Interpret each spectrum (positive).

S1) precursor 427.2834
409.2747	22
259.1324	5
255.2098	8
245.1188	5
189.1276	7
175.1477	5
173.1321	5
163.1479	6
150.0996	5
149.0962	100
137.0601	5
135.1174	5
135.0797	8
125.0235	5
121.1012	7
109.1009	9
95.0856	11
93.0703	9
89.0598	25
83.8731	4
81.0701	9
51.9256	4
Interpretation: Ion formula probably C27H39O4+. Observed at 6.3 min.
Peak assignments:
m/z 81.0701 C6H9+
m/z 93.0703 C7H9+
m/z 95.0856 C7H11+
m/z 109.1009 C8H13+
m/z 121.1012 C9H13+
m/z 125.0235 C6H5O3+
m/z 135.0797 C9H11O+
m/z 135.1174 C10H15+
m/z 137.0601 C8H9O2+
m/z 149.0962 C10H13O+
m/z 163.1479 C12H19+
m/z 173.1321 C13H17+
m/z 175.1477 C13H19+
m/z 189.1276 C13H17O+
m/z 245.1188 C15H17O3+
m/z 255.2098 C19H27+
m/z 259.1324 C16H19O3+
m/z 409.2747 C27H37O3+ loss of H2O

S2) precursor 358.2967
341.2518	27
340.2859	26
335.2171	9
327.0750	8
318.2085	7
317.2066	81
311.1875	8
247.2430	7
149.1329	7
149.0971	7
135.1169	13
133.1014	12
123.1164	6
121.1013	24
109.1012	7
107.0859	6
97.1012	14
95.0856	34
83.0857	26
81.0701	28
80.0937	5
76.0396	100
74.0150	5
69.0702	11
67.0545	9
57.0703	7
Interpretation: The ion is C20H40NO4+. Class: Carboxylic acids and derivatives. Observed at 6.2 min.
Peak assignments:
m/z 57.0703 C4H9+
m/z 67.0545 C5H7+
m/z 69.0702 C5H9+
m/z 76.0396 C2H6NO2+
m/z 81.0701 C6H9+
m/z 83.0857 C6H11+
m/z 95.0856 C7H11+
m/z 97.1012 C7H13+
m/z 107.0859 C8H11+
m/z 109.1012 C8H13+
m/z 121.1013 C9H13+
m/z 123.1164 C9H15+
m/z 133.1014 C10H13+
m/z 135.1169 C10H15+
m/z 149.0971 C10H13O+
m/z 149.1329 C11H17+
m/z 247.2430 C18H31+
m/z 340.2859 C20H38NO3+ loss of H2O

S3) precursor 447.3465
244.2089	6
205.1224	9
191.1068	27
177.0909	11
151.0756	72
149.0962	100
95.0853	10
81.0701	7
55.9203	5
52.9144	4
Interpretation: The ion is C28H47O4+. Class: Prenol lipids. Observed at 6.7 min.
Chance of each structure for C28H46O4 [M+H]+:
13'-Carboxy-gamma-tocopherol, Cc1c(O)cc2c(c1C)OC(C)(CCCC(C)CCCC(C)CCCC(C)C(=O)O)CC2, p=0.45
COc1cc(C)c2c(c1)CCC(C)(CCCC(C)CCCC(C)CCCC(C)C(=O)O)O2, p=0.05
something else, p=0.50
Peak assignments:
m/z 81.0701 C6H9+
m/z 95.0853 C7H11+
m/z 149.0962 C10H13O+
m/z 151.0756 C9H11O2+
m/z 177.0909 C11H13O2+
m/z 191.1068 C12H15O2+
m/z 205.1224 C13H17O2+

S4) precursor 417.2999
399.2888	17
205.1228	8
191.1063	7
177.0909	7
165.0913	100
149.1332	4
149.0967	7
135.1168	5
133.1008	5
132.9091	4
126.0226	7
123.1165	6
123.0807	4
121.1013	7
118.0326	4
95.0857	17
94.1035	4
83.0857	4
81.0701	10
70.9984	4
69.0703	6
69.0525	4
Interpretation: The ion is C26H41O4+. Class: Prenol lipids. Observed at 7.0 min.
Peak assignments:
m/z 69.0703 C5H9+
m/z 81.0701 C6H9+
m/z 95.0857 C7H11+
m/z 121.1013 C9H13+
m/z 123.1165 C9H15+
m/z 133.1008 C10H13+
m/z 135.1168 C10H15+
m/z 149.0967 C10H13O+
m/z 165.0913 C10H13O2+
m/z 177.0909 C11H13O2+
m/z 191.1063 C12H15O2+
m/z 205.1228 C13H17O2+
m/z 399.2888 C26H39O3+ loss of H2O

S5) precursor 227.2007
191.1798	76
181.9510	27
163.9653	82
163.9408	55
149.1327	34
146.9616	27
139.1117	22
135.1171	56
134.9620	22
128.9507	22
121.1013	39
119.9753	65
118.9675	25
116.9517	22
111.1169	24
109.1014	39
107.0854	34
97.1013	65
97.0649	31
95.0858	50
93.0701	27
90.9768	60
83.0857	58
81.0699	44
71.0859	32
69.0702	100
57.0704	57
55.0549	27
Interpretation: The ion is C14H27O2+. Observed at 6.9 min.
Peak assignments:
m/z 55.0549 C4H7+
m/z 57.0704 C4H9+
m/z 69.0702 C5H9+
m/z 71.0859 C5H11+
m/z 81.0699 C6H9+
m/z 83.0857 C6H11+
m/z 93.0701 C7H9+
m/z 95.0858 C7H11+
m/z 97.0649 C6H9O+
m/z 97.1013 C7H13+
m/z 107.0854 C8H11+
m/z 109.1014 C8H13+
m/z 111.1169 C8H15+
m/z 121.1013 C9H13+
m/z 139.1117 C9H15O+ loss of C5H12O
m/z 149.1327 C11H17+ loss of C3H10O2
m/z 191.1798 C14H23+ loss of 2 H2O

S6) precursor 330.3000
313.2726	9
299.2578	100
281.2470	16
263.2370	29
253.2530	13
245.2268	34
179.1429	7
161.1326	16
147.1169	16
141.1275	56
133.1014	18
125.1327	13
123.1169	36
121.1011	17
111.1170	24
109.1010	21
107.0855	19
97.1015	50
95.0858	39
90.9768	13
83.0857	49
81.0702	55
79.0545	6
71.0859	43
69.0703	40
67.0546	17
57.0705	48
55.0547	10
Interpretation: Ion C19H40NO3+, likely [M+NH4]+ of C19H36O3; structure open. Observed at 8.1 min.
Peak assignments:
m/z 55.0547 C4H7+
m/z 57.0705 C4H9+
m/z 67.0546 C5H7+
m/z 69.0703 C5H9+
m/z 71.0859 C5H11+
m/z 79.0545 C6H7+
m/z 81.0702 C6H9+
m/z 83.0857 C6H11+
m/z 95.0858 C7H11+
m/z 97.1015 C7H13+
m/z 107.0855 C8H11+
m/z 109.1010 C8H13+
m/z 111.1170 C8H15+
m/z 121.1011 C9H13+
m/z 123.1169 C9H15+
m/z 125.1327 C9H17+
m/z 133.1014 C10H13+
m/z 141.1275 C9H17O+
m/z 147.1169 C11H15+
m/z 161.1326 C12H17+
m/z 179.1429 C12H19O+
m/z 245.2268 C18H29+ loss of CH11NO3
m/z 253.2530 C17H33O+ loss of C2H7NO2
m/z 263.2370 C18H31O+ loss of CH9NO2
m/z 281.2470 C18H33O2+ loss of CH7NO
m/z 299.2578 C18H35O3+ loss of CH5N
m/z 313.2726 C19H37O3+ loss of NH3

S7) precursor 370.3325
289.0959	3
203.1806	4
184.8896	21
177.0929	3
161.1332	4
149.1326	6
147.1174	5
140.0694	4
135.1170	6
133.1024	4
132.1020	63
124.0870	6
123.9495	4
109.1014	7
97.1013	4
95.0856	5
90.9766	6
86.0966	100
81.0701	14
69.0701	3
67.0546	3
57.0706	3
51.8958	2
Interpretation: Ion C22H44NO3+, likely [M+H]+ of C22H43NO3; structure open. Observed at 8.1 min.
Chance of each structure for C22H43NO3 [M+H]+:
Leu-C16:0, CCCCCCCCCCCCCCCC(=O)NC(CC(C)C)C(=O)O, p=0.30
N-Palmitoyl isoleucine, CCCCCCCCCCCCCCCC(=O)NC(C(=O)O)C(C)CC, p=0.09
something else, p=0.61
Peak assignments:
m/z 81.0701 C6H9+
m/z 86.0966 C5H12N+
m/z 95.0856 C7H11+
m/z 109.1014 C8H13+
m/z 132.1020 C6H14NO2+
m/z 135.1170 C10H15+
m/z 147.1174 C11H15+
m/z 149.1326 C11H17+
m/z 161.1332 C12H17+

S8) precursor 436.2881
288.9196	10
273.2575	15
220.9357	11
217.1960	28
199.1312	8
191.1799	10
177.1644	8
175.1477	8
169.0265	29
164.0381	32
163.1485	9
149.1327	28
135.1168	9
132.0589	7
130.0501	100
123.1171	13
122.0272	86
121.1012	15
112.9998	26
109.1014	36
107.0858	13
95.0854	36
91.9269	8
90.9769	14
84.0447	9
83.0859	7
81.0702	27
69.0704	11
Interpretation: Ion C25H42NO3S+, likely [M+H]+ of C25H41NO3S; structure open. Class: Prenol lipids. Observed at 7.6 min.
Chance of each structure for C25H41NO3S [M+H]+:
N-Acetyl-S-geranylgeranyl-cysteine, CC(=O)NC(CSCC=C(C)CCC=C(C)CCC=C(C)CCC=C(C)C)C(=O)O, p=0.48
CC(=O)NC(CSC(C=C(C)CCC=C(C)C)CC=C(C)CCC=C(C)C)C(=O)O, p=0.04
something else, p=0.48
Peak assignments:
m/z 69.0704 C5H9+
m/z 81.0702 C6H9+
m/z 83.0859 C6H11+
m/z 84.0447 C4H6NO+
m/z 95.0854 C7H11+
m/z 107.0858 C8H11+
m/z 109.1014 C8H13+
m/z 121.1012 C9H13+
m/z 122.0272 C3H8NO2S+
m/z 123.1171 C9H15+
m/z 130.0501 C5H8NO3+
m/z 135.1168 C10H15+
m/z 149.1327 C11H17+
m/z 163.1485 C12H19+
m/z 164.0381 C5H10NO3S+
m/z 175.1477 C13H19+
m/z 177.1644 C13H21+
m/z 191.1799 C14H23+
m/z 217.1960 C16H25+
m/z 273.2575 C20H33+

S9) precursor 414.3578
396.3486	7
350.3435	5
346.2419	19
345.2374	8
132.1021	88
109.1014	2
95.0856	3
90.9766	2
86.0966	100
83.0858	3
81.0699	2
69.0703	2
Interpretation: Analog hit: 3-hydroxyhexadecanoyl leucine | CCCCCCCCCCCCCC(O)CC(=O)NC(CC(C)C)C(=O)O | [M+H]+ | delta +28.0313 | +C2H4. Formula C24H47NO4, [M+H]+. Reads as C2H4 more (chain two carbons longer, or two methyls). The formula is firmer than the structure. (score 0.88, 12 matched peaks). Observed at 7.0 min.
Peak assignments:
m/z 69.0703 C5H9+
m/z 81.0699 C6H9+
m/z 83.0858 C6H11+
m/z 86.0966 C5H12N+
m/z 95.0856 C7H11+
m/z 109.1014 C8H13+
m/z 132.1021 C6H14NO2+
m/z 350.3435 C23H44NO+ loss of CH2O2 + H2O
m/z 396.3486 C24H46NO3+ loss of H2O

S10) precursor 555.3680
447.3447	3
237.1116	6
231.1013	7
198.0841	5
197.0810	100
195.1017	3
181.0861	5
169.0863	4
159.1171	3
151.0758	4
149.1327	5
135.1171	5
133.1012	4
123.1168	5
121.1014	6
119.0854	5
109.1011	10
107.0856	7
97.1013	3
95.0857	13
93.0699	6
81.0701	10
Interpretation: The ion is C34H51O6+. Observed at 8.6 min.
Peak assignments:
m/z 81.0701 C6H9+
m/z 93.0699 C7H9+
m/z 95.0857 C7H11+
m/z 107.0856 C8H11+
m/z 109.1011 C8H13+
m/z 119.0854 C9H11+
m/z 121.1014 C9H13+
m/z 123.1168 C9H15+
m/z 135.1171 C10H15+
m/z 149.1327 C11H17+
m/z 181.0861 C10H13O3+
m/z 197.0810 C10H13O4+
m/z 231.1013 C14H15O3+
m/z 237.1116 C13H17O4+

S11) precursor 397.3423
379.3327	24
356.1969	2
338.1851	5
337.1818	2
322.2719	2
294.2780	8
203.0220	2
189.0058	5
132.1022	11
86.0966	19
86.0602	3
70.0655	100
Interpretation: Ion C23H45N2O3+, likely [M+H]+ of C23H44N2O3; structure open. Class: Carboxylic acids and derivatives. Observed at 7.0 min.
Peak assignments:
m/z 70.0655 C4H8N+
m/z 86.0966 C5H12N+
m/z 132.1022 C6H14NO2+
m/z 294.2780 C19H36NO+
m/z 379.3327 C23H43N2O2+ loss of H2O

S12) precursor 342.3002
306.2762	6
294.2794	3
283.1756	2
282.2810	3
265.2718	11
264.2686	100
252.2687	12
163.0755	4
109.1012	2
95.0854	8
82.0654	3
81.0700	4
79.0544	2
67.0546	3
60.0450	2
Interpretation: C20H39NO3, [M+H]+: Cer 18:1;O2/2:0 or an isomer (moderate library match). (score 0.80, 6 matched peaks). Observed at 6.8 min.
Peak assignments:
m/z 60.0450 C2H6NO+
m/z 252.2687 C17H34N+ loss of C3H6O3
m/z 264.2686 C18H34N+ loss of C2H6O3
m/z 294.2794 C19H36NO+ loss of CH4O2

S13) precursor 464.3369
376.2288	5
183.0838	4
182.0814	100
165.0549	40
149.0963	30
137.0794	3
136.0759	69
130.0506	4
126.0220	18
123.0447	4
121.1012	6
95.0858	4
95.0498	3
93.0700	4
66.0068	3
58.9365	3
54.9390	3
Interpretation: Ion C27H46NO5+, likely [M+H]+ of C27H45NO5; structure open. Class: Carboxylic acids and derivatives. Observed at 6.4 min.
Peak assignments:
m/z 93.0700 C7H9+
m/z 121.1012 C9H13+
m/z 123.0447 C7H7O2+
m/z 136.0759 C8H10NO+
m/z 149.0963 C10H13O+
m/z 165.0549 C9H9O3+
m/z 182.0814 C9H12NO3+

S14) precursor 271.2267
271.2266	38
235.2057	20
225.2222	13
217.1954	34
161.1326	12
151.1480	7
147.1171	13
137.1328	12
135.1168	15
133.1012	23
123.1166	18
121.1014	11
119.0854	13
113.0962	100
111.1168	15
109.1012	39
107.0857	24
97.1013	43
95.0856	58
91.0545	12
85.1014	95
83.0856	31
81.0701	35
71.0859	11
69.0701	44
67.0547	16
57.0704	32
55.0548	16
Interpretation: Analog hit: FA 18:1;O2 | [M+H]+ | delta -44.0262 | -C2H4O. Ion C16H31O3+, neutral C16H30O3. The scaffold is a hypothesis. Observed at 6.4 min.
Peak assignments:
m/z 55.0548 C4H7+
m/z 57.0704 C4H9+
m/z 67.0547 C5H7+
m/z 69.0701 C5H9+
m/z 71.0859 C5H11+
m/z 81.0701 C6H9+
m/z 83.0856 C6H11+
m/z 85.1014 C6H13+
m/z 91.0545 C7H7+
m/z 95.0856 C7H11+
m/z 97.1013 C7H13+
m/z 107.0857 C8H11+
m/z 109.1012 C8H13+
m/z 113.0962 C7H13O+
m/z 119.0854 C9H11+
m/z 121.1014 C9H13+
m/z 123.1166 C9H15+
m/z 133.1012 C10H13+
m/z 135.1168 C10H15+
m/z 137.1328 C10H17+
m/z 147.1171 C11H15+
m/z 151.1480 C11H19+
m/z 217.1954 C16H25+ loss of 3 H2O
m/z 235.2057 C16H27O+ loss of 2 H2O
m/z 271.2266 C16H31O3+ precursor

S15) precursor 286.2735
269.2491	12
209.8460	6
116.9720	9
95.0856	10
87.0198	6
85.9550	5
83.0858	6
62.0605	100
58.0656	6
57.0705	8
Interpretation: N-acylethanolamine; NAE 15:0; C17H35NO2; [M+H]+. Branching and the place of the chain on the backbone are not determined. Observed at 6.8 min.
Peak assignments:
m/z 57.0705 C4H9+
m/z 58.0656 C3H8N+
m/z 62.0605 C2H8NO+
m/z 83.0858 C6H11+
m/z 95.0856 C7H11+
m/z 269.2491 C17H33O2+ loss of NH3

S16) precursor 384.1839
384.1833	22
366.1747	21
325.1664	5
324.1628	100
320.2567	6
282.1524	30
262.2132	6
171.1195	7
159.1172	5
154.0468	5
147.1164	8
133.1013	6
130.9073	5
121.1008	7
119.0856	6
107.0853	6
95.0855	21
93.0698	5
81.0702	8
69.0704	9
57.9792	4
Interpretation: Ion formula probably C19H30NO5S+. Observed at 6.0 min.
Chance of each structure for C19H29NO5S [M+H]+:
CC1=CC(=O)OC2CC(CCCCCCC1)OC(O)(C1CSC(=O)N1)C2, p=0.17
something else, p=0.83
Peak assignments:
m/z 69.0704 C5H9+
m/z 81.0702 C6H9+
m/z 93.0698 C7H9+
m/z 95.0855 C7H11+
m/z 107.0853 C8H11+
m/z 119.0856 C9H11+
m/z 121.1008 C9H13+
m/z 133.1013 C10H13+
m/z 147.1164 C11H15+
m/z 159.1172 C12H15+
m/z 171.1195 C10H19S+
m/z 282.1524 C15H24NO2S+
m/z 324.1628 C17H26NO3S+ loss of C2H4O2
m/z 366.1747 C19H28NO4S+ loss of H2O
m/z 384.1833 C19H30NO5S+ precursor

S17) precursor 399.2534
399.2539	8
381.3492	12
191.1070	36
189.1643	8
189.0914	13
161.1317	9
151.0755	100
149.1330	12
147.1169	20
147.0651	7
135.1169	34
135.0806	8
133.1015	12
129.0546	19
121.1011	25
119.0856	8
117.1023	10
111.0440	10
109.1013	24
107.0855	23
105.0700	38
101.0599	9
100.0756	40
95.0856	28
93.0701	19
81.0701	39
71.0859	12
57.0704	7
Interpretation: The ion is C25H35O4+. Observed at 6.1 min.
Peak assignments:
m/z 57.0704 C4H9+
m/z 71.0859 C5H11+
m/z 81.0701 C6H9+
m/z 93.0701 C7H9+
m/z 95.0856 C7H11+
m/z 101.0599 C5H9O2+
m/z 105.0700 C8H9+
m/z 107.0855 C8H11+
m/z 109.1013 C8H13+
m/z 111.0440 C6H7O2+
m/z 119.0856 C9H11+
m/z 121.1011 C9H13+
m/z 129.0546 C6H9O3+
m/z 133.1015 C10H13+
m/z 135.0806 C9H11O+
m/z 135.1169 C10H15+
m/z 147.0651 C6H11O4+
m/z 147.1169 C11H15+
m/z 149.1330 C11H17+
m/z 151.0755 C9H11O2+
m/z 161.1317 C12H17+
m/z 189.0914 C12H13O2+
m/z 189.1643 C14H21+
m/z 191.1070 C12H15O2+
m/z 399.2539 C25H35O4+ precursor
